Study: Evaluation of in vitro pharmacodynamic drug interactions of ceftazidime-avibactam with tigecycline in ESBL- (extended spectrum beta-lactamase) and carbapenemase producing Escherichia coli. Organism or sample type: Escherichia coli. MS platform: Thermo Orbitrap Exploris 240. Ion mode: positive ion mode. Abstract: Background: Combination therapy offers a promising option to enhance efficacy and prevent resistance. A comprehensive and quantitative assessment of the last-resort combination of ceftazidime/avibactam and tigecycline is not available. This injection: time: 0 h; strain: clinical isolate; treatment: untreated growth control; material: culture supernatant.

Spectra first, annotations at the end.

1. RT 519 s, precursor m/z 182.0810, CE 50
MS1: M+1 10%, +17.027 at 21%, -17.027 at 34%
strong (>30%): 136.075 [C8H10NO+ loss of CH2O2] 123.044 [C7H7O2+ loss of C2H5NO] 119.049 [C8H7O+ loss of CH5NO2] 91.054 [C7H7+ loss of C2H5NO3]
medium (5-30%): 165.054 [C9H9O3+ loss of NH3] 139.081 123.092 95.049 [C6H7O+ loss of C3H5NO2]
2. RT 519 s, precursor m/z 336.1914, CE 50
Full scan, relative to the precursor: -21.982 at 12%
strong (>30%): 110.096 [C7H12N+] 84.081 [C5H10N+] 58.065 [C3H8N+]
medium (5-30%): 173.128 [C8H17N2O2+] 136.076 [C8H10NO+] 70.065 [C4H8N+]
3. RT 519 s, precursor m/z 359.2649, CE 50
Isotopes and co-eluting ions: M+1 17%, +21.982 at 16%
strong (>30%): 129.102 [C6H13N2O+] 85.084 84.081 [C5H10N+]
medium (5-30%): 353.989 183.151 130.106 86.097 [C5H12N+] 73.084 72.081 [C4H10N+] 70.065 [C4H8N+] 56.049 [C3H6N+] 55.054 [C4H7+]
weak (<5%): 175.038
4. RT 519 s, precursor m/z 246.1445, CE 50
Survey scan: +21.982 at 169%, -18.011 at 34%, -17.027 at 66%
strong (>30%): 86.096 [C5H12N+] 72.081 [C4H10N+]
medium (5-30%): 205.056 144.937 143.118 [C7H15N2O+] 87.100 84.081 [C5H10N+]
5. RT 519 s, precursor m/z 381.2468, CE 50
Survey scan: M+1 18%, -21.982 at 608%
strong (>30%): 381.247 [C17H34N4NaO4+ precursor] 268.164 [C11H23N3NaO3+] 151.085 [C6H12N2NaO+]
medium (5-30%): 282.295 143.057 123.090 [C5H12N2Na+] 120.081 [C8H10N+]
6. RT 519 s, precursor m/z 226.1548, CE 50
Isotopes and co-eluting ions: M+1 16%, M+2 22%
strong (>30%): 209.129 [C11H17N2O2+ loss of NH3] 125.071 [C6H9N2O+] 84.081 [C5H10N+] 70.065 [C4H8N+]
medium (5-30%): 226.156 [C11H20N3O2+ precursor] 154.074 [C7H10N2O2+•] 95.089
7. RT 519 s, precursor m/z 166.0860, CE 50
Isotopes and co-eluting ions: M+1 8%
strong (>30%): 120.081 [C8H10N+ loss of CH2O2]
medium (5-30%): 103.054 [C8H7+ loss of CH5NO2]
8. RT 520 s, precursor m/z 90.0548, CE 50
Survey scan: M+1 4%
strong (>30%): 44.049 [C2H6N+ loss of CH2O2]
medium (5-30%): 90.055 [C3H8NO2+ precursor]
weak (<5%): 72.081
9. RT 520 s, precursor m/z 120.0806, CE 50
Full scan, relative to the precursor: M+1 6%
strong (>30%): 120.081 [C8H10N+ precursor] 103.054 [C8H7+ loss of NH3]
medium (5-30%): 93.070 [C7H9+ loss of HCN] 91.054 [C7H7+ loss of CH3N] 74.060 56.049 [C3H6N+ loss of C5H4]
weak (<5%): 77.038 [C6H5+ loss of C2H5N]
10. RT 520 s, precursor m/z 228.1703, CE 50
strong (>30%): 211.145 [C11H19N2O2+ loss of NH3] 127.087 [C6H11N2O+] 84.081 [C5H10N+] 72.081 [C4H10N+] 70.065 [C4H8N+]
medium (5-30%): 228.170 [C11H22N3O2+ precursor] 183.149 [C10H19N2O+ loss of CH3NO] 99.092 [C5H11N2+] 86.097 [C5H12N+] 82.066 [C5H8N+] 71.069 58.932 55.054 [C4H7+]
11. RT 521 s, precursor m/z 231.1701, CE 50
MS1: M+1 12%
strong (>30%): 86.096 [C5H12N+] 72.081 [C4H10N+]
medium (5-30%): 69.070 55.054 [C4H7+]
weak (<5%): 70.065 [C4H8N+]
12. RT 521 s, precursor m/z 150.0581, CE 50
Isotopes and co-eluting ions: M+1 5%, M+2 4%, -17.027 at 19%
strong (>30%): 104.053 [C4H10NS+ loss of CH2O2] 61.011 [C2H5S+ loss of C3H7NO2] 56.049 [C3H6N+ loss of C2H6O2S]
medium (5-30%): 133.032 [C5H9O2S+ loss of NH3] 102.055 [C4H8NO2+ loss of CH4S] 87.026 [C4H7S+ loss of CH5NO2] 74.024 [C2H4NO2+ loss of C3H8S]
13. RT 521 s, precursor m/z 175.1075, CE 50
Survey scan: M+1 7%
strong (>30%): 72.081 [C4H10N+]
medium (5-30%): 112.075 [C6H10NO+ loss of CH5NO2] 84.081 [C5H10N+ loss of C2H5NO3] 70.065 [C4H8N+] 55.054 [C4H7+]
14. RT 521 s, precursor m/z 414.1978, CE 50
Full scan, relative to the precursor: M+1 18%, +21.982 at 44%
strong (>30%): 70.065 [C4H8N+]
medium (5-30%): 244.129 [C10H18N3O4+] 171.076 [C7H11N2O3+] 169.097 [C8H13N2O2+] 155.082 [C7H11N2O2+] 143.082 [C6H11N2O2+] 141.102 [C7H13N2O+] 127.086 [C6H11N2O+] 86.060 [C4H8NO+]
weak (<5%): 84.081 [C5H10N+] 72.081 [C4H10N+] 68.049 [C4H6N+]
15. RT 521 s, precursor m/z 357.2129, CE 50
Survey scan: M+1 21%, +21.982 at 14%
strong (>30%): 129.102 [C6H13N2O+] 84.081 [C5H10N+] 70.065 [C4H8N+]
medium (5-30%): 258.145 [C11H20N3O4+ loss of C5H9NO] 240.134 [C11H18N3O3+] 183.149 [C10H19N2O+] 147.113 [C6H15N2O2+] 130.086 [C6H12NO2+] 86.096 [C5H12N+] 84.044 [C4H6NO+] 72.081 [C4H10N+]
weak (<5%): 222.124 [C11H16N3O2+]
16. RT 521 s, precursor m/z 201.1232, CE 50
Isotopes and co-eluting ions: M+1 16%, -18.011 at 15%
strong (>30%): 86.096 [C5H12N+] 72.081 [C4H10N+]
medium (5-30%): 156.102 [C8H14NO2+ loss of CH3NO] 155.118 [C8H15N2O+ loss of CH2O2] 142.086 [C7H12NO2+ loss of C2H5NO] 130.050 [C5H8NO3+ loss of C4H9N] 84.044 [C4H6NO+] 74.060 [C3H8NO+] 74.024 [C2H4NO2+] 70.029 [C3H4NO+] 69.070 [C5H9+] 56.049 [C3H6N+] 55.054 [C4H7+]
17. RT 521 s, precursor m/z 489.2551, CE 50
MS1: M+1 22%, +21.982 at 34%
strong (>30%): 215.139 [C10H19N2O3+] 148.060 [C5H10NO4+] 86.096 [C5H12N+] 84.044 [C4H6NO+] 72.081 [C4H10N+]
medium (5-30%): 423.889 243.131 [C6H19N4O6+] 129.066 [C5H9N2O2+] 102.055 [C4H8NO2+] 70.065 [C4H8N+] 69.070 [C5H9+] 63.089
18. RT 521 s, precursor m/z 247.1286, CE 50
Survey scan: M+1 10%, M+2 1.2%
strong (>30%): 86.096 [C5H12N+]
medium (5-30%): 201.123 [C9H17N2O3+ loss of CH2O2] 132.102 [C6H14NO2+] 88.039 [C3H6NO2+] 74.024 [C2H4NO2+] 70.029 [C3H4NO+] 69.070 [C5H9+]
weak (<5%): 70.065 [C4H8N+]

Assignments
1 (182.0810): Level 2: Tyrosine | C9H11NO3 | [M+H]+ | C(c1ccc(O)cc1)C(N)C(=O)O. (Organic acids and derivatives / Carboxylic acids and derivatives)
2 (336.1914): Likely formula C17H25N3O4 ([M+H]+, ion C17H26N3O4+). (p = 0.98).
Ranked candidates for C17H25N3O4 [M+H]+: NCCCN1CCCC1C(=O)NC(Cc1ccc(O)cc1)C(=O)O (in silico) (0.12); something else (0.88)
3 (359.2649): Likely formula C17H34N4O4 ([M+H]+, ion C17H35N4O4+).
4 (246.1445): Likely formula C10H19N3O4 ([M+H]+, ion C10H20N3O4+).
5 (381.2468): Likely formula C17H34N4O4 ([M+Na]+, ion C17H34N4NaO4+). (p = 0.95).
Ranked candidates for C17H34N4O4 [M+Na]+: Lys-Val-Ile, CCC(C)C(NC(=O)C(NC(=O)C(N)CCCCN)C(C)C)C(=O)O (0.06); Lys-Val-Leu, CC(C)CC(NC(=O)C(NC(=O)C(N)CCCCN)C(C)C)C(=O)O (0.05); something else (0.89)
6 (226.1548): Likely formula C11H19N3O2 ([M+H]+, ion C11H20N3O2+). Class: Carboxylic acids and derivatives.
Ranked candidates for C11H19N3O2 [M+H]+: NCCCCC1NC(=O)C2CCCN2C1=O (0.30); something else (0.70)
7 (166.0860): C9H11NO2, seen as [M+H]+. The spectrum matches Phenylalanine, NC(Cc1ccccc1)C(=O)O (MSI level 2). Belongs to Carboxylic acids and derivatives.
8 (90.0548): Likely formula C3H7NO2 ([M+H]+, ion C3H8NO2+). Class: Carboxylic acids and derivatives. (p = 1.00).
Ranked candidates for C3H7NO2 [M+H]+: Alanine, CC(N)C(=O)O (0.28); Sarcosine, CNCC(=O)O (0.15); something else (0.57)
9 (120.0806): Composition C8H10N+; not identified further. May be an in-source fragment.
10 (228.1703): Composition C11H22N3O2+; not identified further. (p = 0.99).
Ranked candidates for C11H21N3O2 [M+H]+: CC(C)CC1NC(=O)C(CCCN)NC1=O (in silico) (0.07); 3-(4-aminobutyl)-6-propan-2-ylpiperazine-2,5-dione, CC(C)C1NC(=O)C(CCCCN)NC1=O (in silico) (0.04); something else (0.89)
11 (231.1701): ValylIsoleucine, C11H22N2O3, [M+H]+, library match (level 2). SMILES CCC(C)C(NC(=O)C(N)C(C)C)C(=O)O A positional isomer or stereoisomer could give the same spectrum. Compound class: Carboxylic acids and derivatives.
12 (150.0581): [M+H]+, C5H11NO2S, O=C(O)C(N)CCSC, Methionine [level 2]. Compound class: Organic acids and derivatives > Carboxylic acids and derivatives.
13 (175.1075): Likely formula C7H14N2O3 ([M+H]+, ion C7H15N2O3+). Class: Carboxylic acids and derivatives.
Ranked candidates for C7H14N2O3 [M+H]+: Gly-Val, CC(C)C(NC(=O)CN)C(=O)O (0.11); something else (0.89)
14 (414.1978): Likely formula C17H27N5O7 ([M+H]+, ion C17H28N5O7+). Class: Polypeptides.
15 (357.2129): Composition C16H29N4O5+; not identified further. (p = 0.99)
16 (201.1232): Composition C9H17N2O3+; not identified further. May be an in-source fragment. (p = 0.98)
17 (489.2551): Likely formula C21H36N4O9 ([M+H]+, ion C21H37N4O9+). Class: Polypeptides. (p = 0.97)
18 (247.1286): Likely formula C10H18N2O5 ([M+H]+, ion C10H19N2O5+).
Ranked candidates for C10H18N2O5 [M+H]+: beta-Aspartylleucine, CC(C)CC(NC(=O)CC(N)C(=O)O)C(=O)O (0.43); Asp-Ile, CCC(C)C(NC(=O)C(N)CC(=O)O)C(=O)O (0.03); something else (0.54)
